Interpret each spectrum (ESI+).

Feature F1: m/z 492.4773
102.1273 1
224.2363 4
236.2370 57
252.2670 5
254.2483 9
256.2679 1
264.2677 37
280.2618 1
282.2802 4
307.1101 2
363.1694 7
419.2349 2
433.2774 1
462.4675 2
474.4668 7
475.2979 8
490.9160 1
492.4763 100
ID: The ion is C32H62NO2+. Observed at 5.2 min.
Peaks: 224.2363: C15H30N+ | 236.2370: C16H30N+ | 252.2670: C17H34N+ | 254.2483: C16H32NO+ | 264.2677: C18H34N+ | 282.2802: C18H36NO+ | 474.4668: C32H60NO+ | 492.4763: C32H62NO2+ precursor

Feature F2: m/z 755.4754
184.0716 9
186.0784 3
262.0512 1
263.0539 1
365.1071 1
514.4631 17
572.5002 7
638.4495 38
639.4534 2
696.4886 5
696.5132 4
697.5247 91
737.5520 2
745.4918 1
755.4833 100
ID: No confident match or formula. Observed at 5.2 min.

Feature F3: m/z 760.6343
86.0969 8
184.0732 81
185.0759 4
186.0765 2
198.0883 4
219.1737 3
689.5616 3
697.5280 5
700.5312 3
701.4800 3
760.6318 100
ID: The ion is C42H87N3O6P+. Observed at 5.2 min.
Peaks: 86.0969: C5H12N+ | 184.0732: C5H15NO4P+ | 760.6318: C42H87N3O6P+ precursor

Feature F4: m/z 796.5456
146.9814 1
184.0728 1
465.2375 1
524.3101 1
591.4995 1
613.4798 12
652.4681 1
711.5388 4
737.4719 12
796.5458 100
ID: [M+Na]+ of PC 34:2;O, C42H80NO9P. Observed at 5.6 min.
Peaks: 146.9814: C2H5NaO4P+ | 465.2375: C23H39NaO6P+ | 524.3101: C26H48NNaO6P+ | 737.4719: C39H71NaO9P+ | 796.5458: C42H80NNaO9P+ precursor

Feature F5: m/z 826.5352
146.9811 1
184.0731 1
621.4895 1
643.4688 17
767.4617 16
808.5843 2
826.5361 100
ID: Likely formula C46H78NO8P ([M+Na]+, ion C46H78NNaO8P+). Observed at 5.6 min.
Peaks: 146.9811: C2H5NaO4P+ | 767.4617: C43H69NaO8P+ | 826.5361: C46H78NNaO8P+ precursor

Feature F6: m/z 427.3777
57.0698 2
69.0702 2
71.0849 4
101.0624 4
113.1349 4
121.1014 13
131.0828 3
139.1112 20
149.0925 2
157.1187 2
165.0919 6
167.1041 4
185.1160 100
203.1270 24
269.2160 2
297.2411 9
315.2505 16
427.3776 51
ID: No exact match. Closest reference: Di(2-ethylhexyl) adipate, CCCCC(CC)COC(=O)CCCCC(=O)OCC(CC)CCCC ([M+H]+ 371.3156), shifted by +56.0626 (+C4H8). That gives C26H50O4 ([M+H]+). Treat the relationship as a lead only. Observed at 5.6 min.
Peaks: 57.0698: C4H9+ | 69.0702: C5H9+ | 71.0849: C5H11+ | 185.1160: C10H17O3+ | 203.1270: C10H19O4+ | 297.2411: C18H33O3+ | 315.2505: C18H35O4+ | 427.3776: C26H51O4+ precursor

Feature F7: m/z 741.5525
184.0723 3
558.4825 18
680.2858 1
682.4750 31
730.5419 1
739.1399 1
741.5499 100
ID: Likely formula C39H79N2O7P ([M+Na]+, ion C39H79N2NaO7P+). Observed at 5.7 min.
Peaks: 682.4750: C36H70NNaO7P+ | 741.5499: C39H79N2NaO7P+ precursor

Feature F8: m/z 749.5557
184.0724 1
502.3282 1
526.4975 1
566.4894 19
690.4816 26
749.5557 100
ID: Likely formula C41H79N2O6P ([M+Na]+, ion C41H79N2NaO6P+). Observed at 5.7 min.
Peaks: 690.4816: C38H70NNaO6P+ | 749.5557: C41H79N2NaO6P+ precursor

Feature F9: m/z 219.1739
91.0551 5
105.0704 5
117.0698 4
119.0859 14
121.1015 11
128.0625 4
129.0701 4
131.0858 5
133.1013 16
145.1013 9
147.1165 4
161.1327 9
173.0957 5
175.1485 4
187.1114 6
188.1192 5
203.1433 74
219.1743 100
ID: The ion is C15H23O+. Observed at 5.7 min.
Peaks: 91.0551: C7H7+ | 105.0704: C8H9+ | 117.0698: C9H9+ | 119.0859: C9H11+ | 121.1015: C9H13+ | 131.0858: C10H11+ | 133.1013: C10H13+ | 145.1013: C11H13+ | 147.1165: C11H15+ | 161.1327: C12H17+ | 175.1485: C13H19+ | 203.1433: C14H19O+ | 219.1743: C15H23O+ precursor

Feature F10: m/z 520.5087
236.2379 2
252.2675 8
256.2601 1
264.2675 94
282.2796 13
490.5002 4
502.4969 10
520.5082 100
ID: [M+H-H2O]+ of Cer 18:1;O2/16:0, C34H67NO3 (rule-based lipid annotation). Double-bond positions are not determined. Observed at 5.7 min.
Peaks: 252.2675: C17H34N+ | 264.2675: C18H34N+ | 282.2796: C18H36NO+ | 490.5002: C33H64NO+ | 502.4969: C34H64NO+ | 520.5082: C34H66NO2+ precursor

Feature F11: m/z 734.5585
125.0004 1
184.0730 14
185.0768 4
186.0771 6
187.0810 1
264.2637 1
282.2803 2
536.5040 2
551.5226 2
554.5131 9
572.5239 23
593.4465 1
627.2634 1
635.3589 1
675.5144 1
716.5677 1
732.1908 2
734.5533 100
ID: Not annotated. Observed at 5.7 min.

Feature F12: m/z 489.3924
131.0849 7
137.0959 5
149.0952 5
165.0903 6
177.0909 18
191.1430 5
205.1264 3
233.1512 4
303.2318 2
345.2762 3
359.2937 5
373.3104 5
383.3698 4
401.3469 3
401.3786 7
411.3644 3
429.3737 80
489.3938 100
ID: The ion is C31H53O4+. Observed at 5.7 min.
Peaks: 131.0849: C10H11+ | 137.0959: C9H13O+ | 149.0952: C10H13O+ | 165.0903: C10H13O2+ | 177.0909: C11H13O2+ | 191.1430: C13H19O+ | 345.2762: C23H37O2+ | 359.2937: C24H39O2+ | 373.3104: C25H41O2+ | 401.3786: C28H49O+ | 429.3737: C29H49O2+ | 489.3938: C31H53O4+ precursor

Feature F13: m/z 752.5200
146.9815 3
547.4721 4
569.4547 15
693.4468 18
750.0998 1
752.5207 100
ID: Likely formula C40H76NO8P ([M+Na]+, ion C40H76NNaO8P+). Observed at 5.8 min.
Peaks: 146.9815: C2H5NaO4P+ | 693.4468: C37H67NaO8P+ | 752.5207: C40H76NNaO8P+ precursor

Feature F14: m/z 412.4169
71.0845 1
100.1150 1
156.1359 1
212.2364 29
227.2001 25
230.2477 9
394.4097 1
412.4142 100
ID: Likely formula C26H53NO2 ([M+H]+, ion C26H54NO2+). Observed at 5.8 min.
Possible structures for C26H53NO2 [M+H]+ (probability): CCCCCCCCCCCCNCCOC(=O)CCCCCCCCCCC (in silico) 14% | none of these 86%
Peaks: 212.2364: C14H30N+ | 227.2001: C14H27O2+ | 230.2477: C14H32NO+ | 412.4142: C26H54NO2+ precursor

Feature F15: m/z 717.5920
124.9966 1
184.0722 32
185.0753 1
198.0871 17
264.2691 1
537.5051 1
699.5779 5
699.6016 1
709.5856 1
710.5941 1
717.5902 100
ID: Level 3: SM 35:1;O2 | C40H81N2O6P | [M+H]+. Only the total of carbons and double bonds is known. Observed at 5.9 min.
Peaks: 184.0722: C5H15NO4P+ | 198.0871: C6H17NO4P+ | 699.5779: C40H80N2O5P+ | 717.5902: C40H82N2O6P+ precursor

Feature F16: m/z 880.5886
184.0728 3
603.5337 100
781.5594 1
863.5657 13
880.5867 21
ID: Likely formula C45H83O13P ([M+NH4]+, ion C45H87NO13P+). Observed at 5.9 min.
Peaks: 603.5337: C39H71O4+ | 863.5657: C45H84O13P+ | 880.5867: C45H87NO13P+ precursor

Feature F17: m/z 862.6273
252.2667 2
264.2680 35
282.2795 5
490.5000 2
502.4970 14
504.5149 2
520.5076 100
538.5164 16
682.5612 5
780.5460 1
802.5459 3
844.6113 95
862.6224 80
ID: Lipid Hex2Cer 18:1;O2/16:0 (C46H87NO13, [M+H]+), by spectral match. Double-bond positions are not determined. Observed at 5.9 min.
Peaks: 252.2667: C17H34N+ | 264.2680: C18H34N+ | 282.2795: C18H36NO+ | 490.5000: C33H64NO+ | 502.4970: C34H64NO+ | 520.5076: C34H66NO2+ | 538.5164: C34H68NO3+ | 862.6224: C46H88NO13+ precursor

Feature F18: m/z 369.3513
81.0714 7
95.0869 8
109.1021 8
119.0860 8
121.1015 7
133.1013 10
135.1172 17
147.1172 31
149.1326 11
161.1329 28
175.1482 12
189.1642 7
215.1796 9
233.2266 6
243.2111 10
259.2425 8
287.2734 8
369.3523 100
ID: The ion is C27H45+. Observed at 6.0 min.
Peaks: 109.1021: C8H13+ | 119.0860: C9H11+ | 121.1015: C9H13+ | 133.1013: C10H13+ | 135.1172: C10H15+ | 147.1172: C11H15+ | 149.1326: C11H17+ | 161.1329: C12H17+ | 175.1482: C13H19+ | 189.1642: C14H21+ | 215.1796: C16H23+ | 233.2266: C17H29+ | 243.2111: C18H27+ | 259.2425: C19H31+ | 287.2734: C21H35+ | 369.3523: C27H45+ precursor

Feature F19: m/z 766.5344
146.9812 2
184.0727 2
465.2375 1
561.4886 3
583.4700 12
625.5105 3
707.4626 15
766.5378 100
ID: The ion is C41H78NNaO8P+. Likely class: Glycerophospholipids. Observed at 6.1 min.
Peaks: 146.9812: C2H5NaO4P+ | 707.4626: C38H69NaO8P+ | 766.5378: C41H78NNaO8P+ precursor

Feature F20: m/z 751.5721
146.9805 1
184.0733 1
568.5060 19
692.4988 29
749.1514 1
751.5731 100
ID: [M+Na]+ of SM 36:2;O2, C41H81N2O6P. Observed at 6.1 min.
Peaks: 692.4988: C38H72NNaO6P+ | 751.5731: C41H81N2NaO6P+ precursor

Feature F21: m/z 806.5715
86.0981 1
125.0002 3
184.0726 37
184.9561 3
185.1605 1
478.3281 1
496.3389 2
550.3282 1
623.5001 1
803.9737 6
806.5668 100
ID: phosphatidylcholine; PC 38:6; C46H80NO8P; [M+H]+. Observed at 6.2 min.
Peaks: 125.0002: C2H6O4P+ | 184.0726: C5H15NO4P+ | 806.5668: C46H81NO8P+ precursor

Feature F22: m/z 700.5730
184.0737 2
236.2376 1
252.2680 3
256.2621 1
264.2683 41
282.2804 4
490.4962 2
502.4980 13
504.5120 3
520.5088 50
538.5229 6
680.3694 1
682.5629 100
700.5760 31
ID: HexCer 18:1;O2/16:0, C40H77NO8, [M+H]+; hexosylceramide by its class-specific fragments. Observed at 6.2 min.
Peaks: 264.2683: C18H34N+ | 282.2804: C18H36NO+ | 502.4980: C34H64NO+ | 520.5088: C34H66NO2+ | 682.5629: C40H76NO7+ | 700.5760: C40H78NO8+ precursor

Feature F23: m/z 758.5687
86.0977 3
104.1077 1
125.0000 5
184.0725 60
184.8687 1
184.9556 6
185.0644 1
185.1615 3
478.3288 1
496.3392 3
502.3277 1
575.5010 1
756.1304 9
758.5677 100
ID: PC 34:2, C42H80NO8P, [M+H]+; phosphatidylcholine by its class-specific fragments. Sum composition; the individual chains are not resolved. Observed at 6.3 min.
Peaks: 125.0000: C2H6O4P+ | 184.0725: C5H15NO4P+ | 496.3392: C24H51NO7P+ | 758.5677: C42H81NO8P+ precursor

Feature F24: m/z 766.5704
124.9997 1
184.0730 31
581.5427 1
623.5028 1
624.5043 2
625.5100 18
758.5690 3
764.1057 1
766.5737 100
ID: ether phosphatidylcholine; PC O-36:5; C44H80NO7P; [M+H]+. Observed at 6.3 min.
Peaks: 184.0730: C5H15NO4P+ | 766.5737: C44H81NO7P+ precursor

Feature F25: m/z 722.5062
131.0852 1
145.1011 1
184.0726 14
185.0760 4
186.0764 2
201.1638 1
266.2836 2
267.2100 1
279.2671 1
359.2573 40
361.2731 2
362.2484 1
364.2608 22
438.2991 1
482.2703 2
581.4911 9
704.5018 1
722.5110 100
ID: The ion is C41H73NO7P+. Likely class: Glycerophospholipids. Observed at 6.4 min.
Peaks: 184.0726: C5H15NO4P+ | 266.2836: C18H36N+ | 359.2573: C23H35O3+ | 361.2731: C23H37O3+ | 581.4911: C39H65O3+ | 722.5110: C41H73NO7P+ precursor

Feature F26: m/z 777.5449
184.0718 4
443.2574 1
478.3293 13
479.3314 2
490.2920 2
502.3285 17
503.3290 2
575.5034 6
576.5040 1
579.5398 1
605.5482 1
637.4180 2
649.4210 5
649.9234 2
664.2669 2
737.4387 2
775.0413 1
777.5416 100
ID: Unknown. Observed at 6.4 min.

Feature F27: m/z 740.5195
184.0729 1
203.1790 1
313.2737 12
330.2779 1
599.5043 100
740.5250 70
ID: Lipid: PE 36:4 (C41H74NO8P, [M+H]+). Observed at 6.5 min.
Peaks: 313.2737: C19H37O3+ | 599.5043: C39H67O4+ | 740.5250: C41H75NO8P+ precursor

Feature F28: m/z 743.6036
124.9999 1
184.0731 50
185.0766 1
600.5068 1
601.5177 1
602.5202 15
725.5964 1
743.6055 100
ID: sphingomyelin; SM 37:2;O2; C42H83N2O6P; [M+H]+. Observed at 6.5 min.
Peaks: 184.0731: C5H15NO4P+ | 743.6055: C42H84N2O6P+ precursor

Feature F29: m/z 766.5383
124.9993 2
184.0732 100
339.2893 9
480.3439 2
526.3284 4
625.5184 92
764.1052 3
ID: The ion is C43H77NO8P+. Observed at 6.5 min.
Peaks: 184.0732: C5H15NO4P+ | 339.2893: C21H39O3+ | 625.5184: C41H69O4+

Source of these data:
Preparation in this study: Serum lipid extraction.
Study design: Serum lipidomics of patients with secondary progressive multiple sclerosis (SPMS) compared with benign multiple sclerosis (BMS). The aim is to find lipid biomarkers that distinguish SPMS from BMS. Pooled plasma, lipid standards and experiment pool runs serve as controls.
Run details: method: LC-QTOF positive mode; run type: pooled QC
Data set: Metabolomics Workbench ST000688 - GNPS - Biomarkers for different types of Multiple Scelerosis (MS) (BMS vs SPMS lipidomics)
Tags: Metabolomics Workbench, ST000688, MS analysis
